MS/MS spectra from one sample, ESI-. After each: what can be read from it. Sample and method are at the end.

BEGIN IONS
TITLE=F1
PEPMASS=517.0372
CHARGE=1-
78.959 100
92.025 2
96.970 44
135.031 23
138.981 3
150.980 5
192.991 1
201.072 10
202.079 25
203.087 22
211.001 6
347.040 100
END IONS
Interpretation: Level 4: C13H20N4O14P2 | [M-H]-. Retention time: 335 s. CE 40.
Fragment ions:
347.040 C10H12N4O8P-
211.001 C5H8O7P-
150.980 C3H4O5P-
135.031 C5H3N4O-
96.970 H2O4P-
78.959 O3P-

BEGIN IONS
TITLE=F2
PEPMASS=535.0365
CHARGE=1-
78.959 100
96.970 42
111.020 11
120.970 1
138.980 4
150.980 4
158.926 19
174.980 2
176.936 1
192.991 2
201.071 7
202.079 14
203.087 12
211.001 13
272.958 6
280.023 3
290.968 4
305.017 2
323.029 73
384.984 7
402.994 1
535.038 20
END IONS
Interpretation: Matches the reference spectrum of UDP-xylose. Formula C14H22N2O16P2, ion [M-H]-, structure O(C1OCC(O)C(O)C1O)P(=O)(O)OP(=O)(O)OCC1OC(n2ccc(=O)[nH]c2=O)C(O)C1O. Stereochemistry is not determined. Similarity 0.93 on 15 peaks. Retention time: 342 s. CE 40.
Fragment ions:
535.038 C14H21N2O16P2- precursor
384.984 C9H11N2O11P2-
323.029 C9H12N2O9P-
305.017 C9H10N2O8P-
290.968 C5H9O10P2-
280.023 C8H11NO8P-
211.001 C5H8O7P-
192.991 C5H6O6P-
174.980 C5H4O5P-
150.980 C3H4O5P-
138.980 C2H4O5P-
111.020 C4H3N2O2-
96.970 H2O4P-
78.959 O3P-

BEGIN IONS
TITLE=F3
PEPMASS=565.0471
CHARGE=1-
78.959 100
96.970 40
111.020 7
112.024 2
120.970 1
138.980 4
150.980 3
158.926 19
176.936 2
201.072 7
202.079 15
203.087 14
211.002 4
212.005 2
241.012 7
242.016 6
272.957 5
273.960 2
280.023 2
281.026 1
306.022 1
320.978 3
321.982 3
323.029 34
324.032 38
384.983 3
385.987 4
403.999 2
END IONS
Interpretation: [M-H]-, C15H24N2O17P2, O=P(O)(OC1OC(CO)C(O)C(O)C1O)OP(=O)(O)OCC1OC(n2ccc(=O)[nH]c2=O)C(O)C1O, Uridine diphosphate glucose [level 2] A positional isomer or stereoisomer could give the same spectrum. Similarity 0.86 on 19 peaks. Retention time: 345 s. CE 40.
Fragment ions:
324.032 C14H14O5P2-•
323.029 C9H12N2O9P-
321.982 C5H9NO13P-
320.978 C6H11O11P2-
281.026 C7H9N2O10-
280.023 C8H11NO8P-
272.957 C5H7O9P2-
242.016 C5H8NO10-
241.012 C6H10O8P-
211.002 C5H8O7P-
150.980 C3H4O5P-
138.980 C2H4O5P-
120.970 C2H2O4P-
111.020 C4H3N2O2-
96.970 H2O4P-
78.959 O3P-

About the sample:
Instrument: Thermo Orbitrap Exploris 120
Preparation in this study: Colon (25 mg) homogenised in cold 80% methanol, dried, reconstituted; HILIC ( Premier ZHILIC) on Orbitrap Exploris 120, negative ESI, m/z 70-1050, pooled QC runs.
Run type: pooled QC
Run details: material: Colon; chromatography: HILIC; Premier ZHILIC column (2.1 × 100 mm, 1.7 μm)
Dataset: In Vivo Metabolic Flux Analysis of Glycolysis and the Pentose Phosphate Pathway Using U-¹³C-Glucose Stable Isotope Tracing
